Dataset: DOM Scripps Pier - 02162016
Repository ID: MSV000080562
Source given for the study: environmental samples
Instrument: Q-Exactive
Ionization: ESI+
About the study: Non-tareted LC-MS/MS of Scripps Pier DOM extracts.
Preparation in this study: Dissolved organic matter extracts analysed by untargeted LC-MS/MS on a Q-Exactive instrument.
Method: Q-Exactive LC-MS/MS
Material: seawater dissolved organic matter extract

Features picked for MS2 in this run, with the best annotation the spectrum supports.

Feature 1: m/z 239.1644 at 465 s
Large (above 40% of base peak) at m/z 121.101 [C9H13+], 175.148 [C13H19+ (CH2O2 + H2O lost)], 211.170, 239.165 [precursor].
Medium (10-40%) at m/z 81.070 [C6H9+], 85.065 [C5H9O+], 93.070 [C7H9+], 95.086 [C7H11+], 105.070 [C8H9+], 107.086 [C8H11+], 109.101 [C8H13+], 119.086 [C9H11+], 123.081 [C8H11O+], 133.101 [C10H13+], 135.117 [C10H15+], 179.107, 221.118, 221.154 [C14H21O2+ (H2O lost)].
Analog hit: 5-hydroxyculmorin | CC1(C)C(O)CCC2(C)C3C(O)CC2(C)C(O)C31 | [M+H-H2O]+ | delta +1.9793 | +O -CH2. 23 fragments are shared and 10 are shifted. That gives C14H23O3+. Treat the relationship as a lead only.

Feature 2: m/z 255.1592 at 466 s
Large (above 40% of base peak) at m/z 201.128 [C14H17O+ (3 H2O lost)], 219.139 [C14H19O2+ (2 H2O lost)].
Medium (10-40%) at m/z 83.049, 97.065, 119.086 [C9H11+], 135.081 [C9H11O+], 173.133 [C13H17+ (CH6O4 lost)], 183.117 [C14H15+ (H8O4 lost)], 237.149 [C14H21O3+ (H2O lost)], 255.160 [precursor].
Small (below 10%) at m/z 93.070 [C7H9+], 105.070 [C8H9+], 107.086 [C8H11+], 117.070 [C9H9+], 121.065 [C8H9O+], 159.117 [C12H15+ (C2H8O4 lost)], 191.143 [C13H19O+ (CH2O2 + H2O lost)], 209.153 [C13H21O2+ (CH2O2 lost)].
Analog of Isolactarorufin (CC1(C)CC2C(C1)C(C)(O)C13CC1(COC3=O)C2O); mass difference -12.0000, -C. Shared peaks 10, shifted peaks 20. So [M+H]+ of C14H22O4. The link is tentative.

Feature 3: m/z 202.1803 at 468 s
Large (above 40% of base peak) at m/z 185.154 [C11H21O2+ (NH3 lost)].
Medium (10-40%) at m/z 85.065 [C5H9O+], 95.086 [C7H11+], 109.101 [C8H13+ (C3H11NO2 lost)], 149.133 [C11H17+ (2 H2O + NH3 lost)], 167.143 [C11H19O+ (H2O + NH3 lost)].
Small (below 10%) at m/z 75.044, 81.070 [C6H9+], 83.086, 93.070 [C7H9+], 97.101, 99.081, 107.086 [C8H11+ (C3H13NO2 lost)], 121.101 [C9H13+ (C2H11NO2 lost)], 123.117 [C9H15+ (C2H9NO2 lost)].
The ion is C11H24NO2+. (p = 1.00)

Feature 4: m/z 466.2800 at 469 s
Large (above 40% of base peak) at m/z 448.270 [C25H38NO6+ (H2O lost)], 466.281 [precursor].
Medium (10-40%) at m/z 102.055 [C4H8NO2+].
Small (below 10%) at m/z 83.050, 84.045 [C4H6NO+], 95.086, 107.086, 124.076 [C7H10NO+], 125.060, 128.071, 133.101, 142.087 [C7H12NO2+], 157.101, 222.149, 234.149 [C14H20NO2+], 385.202, 431.207, 449.216.
The ion is C25H40NO7+. (p = 1.00)

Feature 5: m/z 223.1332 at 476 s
Large (above 40% of base peak) at m/z 109.101 [C8H13+], 223.133 [precursor].
Medium (10-40%) at m/z 85.029 [C4H5O2+], 93.070 [C7H9+], 95.086 [C7H11+], 107.086 [C8H11+], 119.086 [C9H11+], 121.101 [C9H13+], 135.117 [C10H15+ (C3H4O3 lost)], 139.112 [C9H15O+ (C4H4O2 lost)], 145.101 [C11H13+ (C2H6O3 lost)], 149.024, 149.096 [C10H13O+ (C3H6O2 lost)], 163.112 [C11H15O+ (C2H4O2 lost)], 167.070 [C9H11O3+ (C4H8 lost)], 177.128 [C12H17O+ (CH2O2 lost)], 191.107 [C12H15O2+ (CH4O lost)], 205.122 [C13H17O2+ (H2O lost)].
The ion is C13H19O3+. (p = 1.00)

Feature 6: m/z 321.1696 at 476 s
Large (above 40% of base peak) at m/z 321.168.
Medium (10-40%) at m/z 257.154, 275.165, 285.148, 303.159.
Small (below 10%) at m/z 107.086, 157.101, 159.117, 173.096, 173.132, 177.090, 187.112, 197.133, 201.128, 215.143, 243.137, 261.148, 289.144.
No confident match or formula.

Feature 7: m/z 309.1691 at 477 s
Large (above 40% of base peak) at m/z 93.070 [C7H9+], 95.086 [C7H11+], 109.102 [C8H13+], 121.101 [C9H13+], 155.107 [C9H15O2+], 231.138 [C15H19O2+ (C2H6O3 lost)], 263.128 [C15H19O4+ (C2H6O lost)], 291.159 [C17H23O4+ (H2O lost)], 291.196, 309.169 [precursor].
Medium (10-40%) at m/z 111.044 [C6H7O2+], 113.096 [C7H13O+], 119.086 [C9H11+], 153.091 [C9H13O2+], 171.117 [C13H15+], 217.123 [C14H17O2+ (C3H8O3 lost)], 235.133 [C14H19O3+ (C3H6O2 lost)], 277.144 [C16H21O4+ (CH4O lost)].
Tentative composition C17H25O5+. (p = 0.88)

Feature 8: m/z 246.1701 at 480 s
Large (above 40% of base peak) at m/z 215.128 [C11H19O4+ (CH5N lost)].
Medium (10-40%) at m/z 133.101 [C10H13+], 151.112 [C10H15O+ (C2H9NO3 lost)], 179.107 [C11H15O2+ (CH9NO2 lost)], 229.144 [C12H21O4+ (NH3 lost)].
Small (below 10%) at m/z 91.054 [C7H7+], 105.070, 107.086, 109.101 [C8H13+], 161.096 [C11H13O+ (CH11NO3 lost)], 197.117 [C11H17O3+ (CH7NO lost)], 211.133 [C12H19O3+ (H2O + NH3 lost)].
The ion is C12H24NO4+. (p = 1.00)

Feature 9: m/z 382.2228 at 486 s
Large (above 40% of base peak) at m/z 347.186 [C20H27O5+ (H2O + NH3 lost)], 365.197 [C20H29O6+ (NH3 lost)].
Medium (10-40%) at m/z 273.185 [C18H25O2+], 291.195 [C18H27O3+ (C2H5NO3 lost)], 301.180 [C19H25O3+ (CH7NO3 lost)], 319.190 [C19H27O4+ (CH5NO2 lost)], 329.174 [C20H25O4+ (2 H2O + NH3 lost)].
Small (below 10%) at m/z 125.060 [C7H9O2+], 139.076 [C8H11O2+], 147.117 [C11H15+], 195.138 [C12H19O2+], 217.123 [C14H17O2+], 245.118, 255.175 [C18H23O+], 283.169 [C19H23O2+ (CH9NO4 lost)], 333.171 [C19H25O5+ (CH7NO lost)], 347.150, 365.160.
Likely formula C20H28O6 ([M+NH4]+, ion C20H32NO6+). (p = 1.00)

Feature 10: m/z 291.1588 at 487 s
Large (above 40% of base peak) at m/z 273.149 [C17H21O3+ (H2O lost)], 291.158 [precursor].
Medium (10-40%) at m/z 119.086 [C9H11+], 123.080 [C8H11O+], 145.102 [C11H13+], 157.101 [C12H13+], 171.117 [C13H15+], 185.097, 185.133 [C14H17+], 189.127, 213.128 [C15H17O+ (C2H6O3 lost)], 217.122 [C14H17O2+ (C3H6O2 lost)], 231.102 [C14H15O3+ (C3H8O lost)], 231.138 [C15H19O2+ (C2H4O2 lost)], 245.155 [C16H21O2+ (CH2O2 lost)], 246.142, 259.133 [C16H19O3+ (CH4O lost)], 273.185.
The ion is C17H23O4+. (p = 1.00)

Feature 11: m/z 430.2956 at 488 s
Large (above 40% of base peak) at m/z 96.081 [C6H10N+], 112.076 [C6H10NO+], 430.296 [precursor].
Medium (10-40%) at m/z 93.070 [C7H9+], 95.049 [C6H7O+], 107.086 [C8H11+], 109.065 [C7H9O+].
Small (below 10%) at m/z 81.034 [C5H5O+], 81.070 [C6H9+], 95.086 [C7H11+], 109.101 [C8H13+], 119.086 [C9H11+], 121.065 [C8H9O+], 121.101 [C9H13+], 124.076 [C7H10NO+], 126.092 [C7H12NO+], 135.081 [C9H11O+], 145.101 [C11H13+].
The ion is C26H40NO4+. (p = 1.00)

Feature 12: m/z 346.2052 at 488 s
Large (above 40% of base peak) at m/z 176.074 [C7H14NO2S+], 194.085 [C7H16NO3S+], 298.201 [C16H28NO4+ (CH4S lost)], 346.206 [precursor].
Medium (10-40%) at m/z 110.060 [C6H8NO+], 128.071 [C6H10NO2+], 158.064 [C7H12NOS+], 328.194 [C17H30NO3S+ (H2O lost)].
Small (below 10%) at m/z 93.070, 107.086, 111.044, 117.037, 129.055, 135.117 [C10H15+], 159.048 [C7H11O2S+], 177.059, 280.191.
Tentative composition C17H32NO4S+. (p = 0.87)

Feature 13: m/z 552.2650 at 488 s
Large (above 40% of base peak) at m/z 155.071 [C8H11O3+].
Medium (10-40%) at m/z 87.044 [C4H7O2+], 173.081 [C8H13O4+], 191.092 [C8H15O5+], 259.117 [C12H19O6+], 345.157.
Small (below 10%) at m/z 93.070 [C7H9+], 95.049 [C6H7O+], 95.086 [C7H11+], 97.065 [C6H9O+], 119.086 [C9H11+], 121.101 [C9H13+], 133.101 [C10H13+], 135.081 [C9H11O+], 195.102 [C11H15O3+], 241.107 [C12H17O5+], 447.346, 517.240.
Likely formula C24H38O13 ([M+NH4]+, ion C24H42NO13+). (p = 0.98).
Possible structures for C24H38O13 [M+NH4]+ (probability): CC(O)CC(=O)OC(C)CC(=O)OC(C)CC(=O)OC(C)CC(=O)OC(C)CC(=O)OC(C)CC(=O)O, p=50%; other, p=50%

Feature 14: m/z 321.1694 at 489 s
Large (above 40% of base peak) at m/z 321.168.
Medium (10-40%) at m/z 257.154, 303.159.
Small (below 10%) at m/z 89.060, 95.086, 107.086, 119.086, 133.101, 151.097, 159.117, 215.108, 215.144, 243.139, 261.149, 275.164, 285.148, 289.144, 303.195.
Unknown.

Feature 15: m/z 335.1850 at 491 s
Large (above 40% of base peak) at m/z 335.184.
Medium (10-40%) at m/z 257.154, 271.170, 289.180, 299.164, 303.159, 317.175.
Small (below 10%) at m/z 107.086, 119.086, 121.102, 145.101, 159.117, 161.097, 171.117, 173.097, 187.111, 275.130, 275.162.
Unassigned.

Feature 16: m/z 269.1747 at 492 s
Large (above 40% of base peak) at m/z 111.044 [C6H7O2+], 121.065 [C8H9O+], 195.102 [C11H15O3+ (C4H10O lost)], 233.154 [C15H21O2+ (2 H2O lost)], 251.165 [C15H23O3+ (H2O lost)].
Medium (10-40%) at m/z 81.070 [C6H9+], 93.070 [C7H9+], 95.086 [C7H11+], 105.070 [C8H9+], 107.086 [C8H11+], 121.101 [C9H13+], 135.081 [C9H11O+], 145.101 [C11H13+], 149.096 [C10H13O+], 173.133 [C13H17+ (C2H8O4 lost)], 209.152, 223.169 [C14H23O2+ (CH2O2 lost)], 269.176 [precursor].
The ion is C15H25O4+. (p = 0.99)

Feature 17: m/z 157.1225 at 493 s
Large (above 40% of base peak) at m/z 157.123 [precursor].
Medium (10-40%) at m/z 83.086 [C6H11+ (C3H6O2 lost)], 85.102 [C6H13+ (C3H4O2 lost)], 111.081 [C7H11O+ (C2H6O lost)].
Small (below 10%) at m/z 79.055 [C6H7+ (C3H10O2 lost)], 81.070 [C6H9+ (C3H8O2 lost)], 93.070 [C7H9+ (C2H8O2 lost)], 95.086 [C7H11+ (C2H6O2 lost)], 97.065 [C6H9O+ (C3H8O lost)], 97.101 [C7H13+ (C2H4O2 lost)], 111.117 [C8H15+ (CH2O2 lost)], 113.096 [C7H13O+ (C2H4O lost)], 115.964, 121.101 [C9H13+ (2 H2O lost)], 129.071, 139.076, 139.112 [C9H15O+ (H2O lost)], 142.078.
The ion is C9H17O2+. (p = 1.00)

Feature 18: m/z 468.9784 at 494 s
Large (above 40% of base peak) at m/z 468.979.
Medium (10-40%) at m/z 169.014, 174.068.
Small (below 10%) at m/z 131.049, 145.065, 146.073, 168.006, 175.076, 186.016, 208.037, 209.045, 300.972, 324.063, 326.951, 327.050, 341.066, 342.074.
Unknown.

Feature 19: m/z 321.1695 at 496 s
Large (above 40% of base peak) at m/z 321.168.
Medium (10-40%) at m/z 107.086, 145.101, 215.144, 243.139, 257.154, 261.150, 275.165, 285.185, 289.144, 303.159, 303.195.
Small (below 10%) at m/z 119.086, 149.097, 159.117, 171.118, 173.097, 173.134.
No annotation.

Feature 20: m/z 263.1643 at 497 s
Large (above 40% of base peak) at m/z 245.154 [C16H21O2+ (H2O lost)], 263.164 [precursor].
Medium (10-40%) at m/z 119.086 [C9H11+], 133.101 [C10H13+], 135.081 [C9H11O+], 143.086 [C11H11+], 157.102 [C12H13+], 161.097 [C11H13O+], 175.076 [C11H11O2+ (C5H12O lost)], 175.112 [C12H15O+ (C4H8O2 lost)], 185.132 [C14H17+ (C2H6O3 lost)], 189.091 [C12H13O2+ (C4H10O lost)], 189.127 [C13H17O+ (C3H6O2 lost)], 203.107 [C13H15O2+ (C3H8O lost)], 217.123 [C14H17O2+ (C2H6O lost)], 217.159 [C15H21O+ (CH2O2 lost)], 227.144 [C16H19O+ (2 H2O lost)], 245.117.
The ion is C16H23O3+. (p = 1.00)

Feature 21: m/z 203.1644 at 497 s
Large (above 40% of base peak) at m/z 121.101 [C9H13+ (C2H10O3 lost)], 139.112 [C9H15O+ (C2H8O2 lost)].
Medium (10-40%) at m/z 79.055 [C6H7+], 81.070 [C6H9+], 83.086 [C6H11+], 93.070 [C7H9+], 95.086 [C7H11+], 97.065 [C6H9O+], 97.101 [C7H13+], 111.117 [C8H15+ (C3H8O3 lost)], 157.123 [C9H17O2+ (C2H6O lost)].
Small (below 10%) at m/z 83.049 [C5H7O+], 101.060 [C5H9O2+], 111.081 [C7H11O+ (C4H12O2 lost)], 119.086, 157.086, 157.101, 189.113.
Likely formula C11H22O3 ([M+H]+, ion C11H23O3+). (p = 0.99).
Possible structures for C11H22O3 [M+H]+ (probability): 8-ethoxycarbonyloctanol, CCOC(=O)CCCCCCCCO, p=24%; other, p=76%

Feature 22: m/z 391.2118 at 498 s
Large (above 40% of base peak) at m/z 149.024 [C8H5O3+], 391.211 [precursor].
Medium (10-40%) at m/z 107.086 [C8H11+], 109.065 [C7H9O+], 121.101 [C9H13+], 327.196 [C21H27O3+ (CH2O2 + H2O lost)], 345.208 [C21H29O4+ (CH2O2 lost)], 355.191 [C22H27O4+ (2 H2O lost)], 373.202 [C22H29O5+ (H2O lost)].
Small (below 10%) at m/z 93.070 [C7H9+], 123.081 [C8H11O+], 157.102 [C12H13+], 161.097 [C11H13O+], 167.034 [C8H7O4+], 171.118 [C13H15+], 173.097 [C12H13O+], 295.169 [C20H23O2+ (C2H8O4 lost)], 373.163.
The ion is C22H31O6+. (p = 1.00)

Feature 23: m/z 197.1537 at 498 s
Large (above 40% of base peak) at m/z 81.070 [C6H9+], 95.086 [C7H11+], 109.101 [C8H13+ (C4H8O2 lost)], 137.096 [C9H13O+ (C3H8O lost)].
Medium (10-40%) at m/z 79.055 [C6H7+], 83.086 [C6H11+], 85.065 [C5H9O+], 93.070 [C7H9+], 97.065 [C6H9O+], 105.070 [C8H9+ (C4H12O2 lost)], 119.086 [C9H11+ (C3H10O2 lost)], 121.101 [C9H13+ (C3H8O2 lost)], 133.102 [C10H13+ (C2H8O2 lost)], 151.148 [C11H19+ (CH2O2 lost)], 161.133 [C12H17+ (2 H2O lost)], 165.091, 179.108, 197.154 [precursor].
The ion is C12H21O2+. (p = 1.00)

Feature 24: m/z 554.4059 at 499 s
Large (above 40% of base peak) at m/z 554.406 [precursor].
Medium (10-40%) at m/z 156.102 [C8H14NO2+], 312.217 [C17H30NO4+], 518.384 [C31H52NO5+ (2 H2O lost)], 536.395 [C31H54NO6+ (H2O lost)].
Small (below 10%) at m/z 95.086 [C7H11+], 102.055 [C4H8NO2+], 107.086 [C8H11+], 110.097 [C7H12N+], 138.091 [C8H12NO+], 147.117 [C11H15+], 238.181 [C14H24NO2+], 294.206 [C17H28NO3+], 426.338 [C28H44NO2+], 444.348 [C28H46NO3+], 462.359 [C28H48NO4+ (C3H8O3 lost)], 480.370 [C28H50NO5+ (C3H6O2 lost)], 500.375 [C31H50NO4+ (3 H2O lost)].
The ion is C31H56NO7+. (p = 0.91)

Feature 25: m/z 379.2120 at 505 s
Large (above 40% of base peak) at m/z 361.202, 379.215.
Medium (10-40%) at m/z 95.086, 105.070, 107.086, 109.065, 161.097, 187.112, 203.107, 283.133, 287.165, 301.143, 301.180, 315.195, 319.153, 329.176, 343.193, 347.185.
Unknown.

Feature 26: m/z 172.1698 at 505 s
Large (above 40% of base peak) at m/z 172.170 [precursor].
Medium (10-40%) at m/z 116.107 [C6H14NO+ (C4H8 lost)], 130.159 [C8H20N+ (C2H2O lost)].
Small (below 10%) at m/z 148.977.
Likely formula C10H21NO ([M+H]+, ion C10H22NO+). (p = 0.98).
Possible structures for C10H21NO [M+H]+ (probability): N,N-Dibutylacetamide, CCCCN(CCCC)C(C)=O, p=17%; other, p=83%

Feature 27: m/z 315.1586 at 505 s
Large (above 40% of base peak) at m/z 187.076 [C12H11O2+], 315.159 [precursor].
Medium (10-40%) at m/z 149.060 [C9H9O2+], 269.154 [C18H21O2+ (CH2O2 lost)].
Small (below 10%) at m/z 81.070 [C6H9+], 109.101 [C8H13+], 121.102, 145.102, 159.081, 173.097, 199.076 [C13H11O2+], 209.134 [C16H17+], 213.092 [C14H13O2+], 227.143 [C16H19O+ (C3H4O3 lost)], 251.143 [C18H19O+ (CH2O2 + H2O lost)], 255.140, 297.148, 297.185.
The ion is C19H23O4+. (p = 1.00)

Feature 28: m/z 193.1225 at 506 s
Large (above 40% of base peak) at m/z 147.117 [C11H15+ (CH2O2 lost)], 193.123 [precursor].
Medium (10-40%) at m/z 91.055 [C7H7+], 95.086 [C7H11+ (C5H6O2 lost)], 105.070 [C8H9+ (C4H8O2 lost)], 107.086 [C8H11+ (C4H6O2 lost)], 119.086 [C9H11+ (C3H6O2 lost)], 133.101 [C10H13+ (C2H4O2 lost)], 151.112 [C10H15O+ (C2H2O lost)], 161.060, 165.128 [C11H17O+ (CO lost)], 175.112 [C12H15O+ (H2O lost)].
Small (below 10%) at m/z 81.070 [C6H9+], 93.070 [C7H9+], 109.101 [C8H13+ (C4H4O2 lost)], 121.101 [C9H13+ (C3H4O2 lost)], 133.065 [C9H9O+ (C3H8O lost)], 135.117 [C10H15+ (C2H2O2 lost)].
The ion is C12H17O2+. (p = 1.00)

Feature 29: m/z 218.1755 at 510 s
Large (above 40% of base peak) at m/z 123.117 [C9H15+ (C2H9NO3 lost)], 187.133 [C10H19O3+ (CH5N lost)].
Medium (10-40%) at m/z 81.070 [C6H9+], 133.101 [C10H13+ (CH11NO3 lost)], 169.123 [C10H17O2+ (CH7NO lost)].
Small (below 10%) at m/z 83.086 [C6H11+], 91.054, 93.070 [C7H9+], 107.086, 109.101, 111.080, 141.127 [C9H17O+ (C2H7NO2 lost)], 151.112 [C10H15O+ (CH9NO2 lost)], 201.149 [C11H21O3+ (NH3 lost)].
The ion is C11H24NO3+. (p = 1.00)
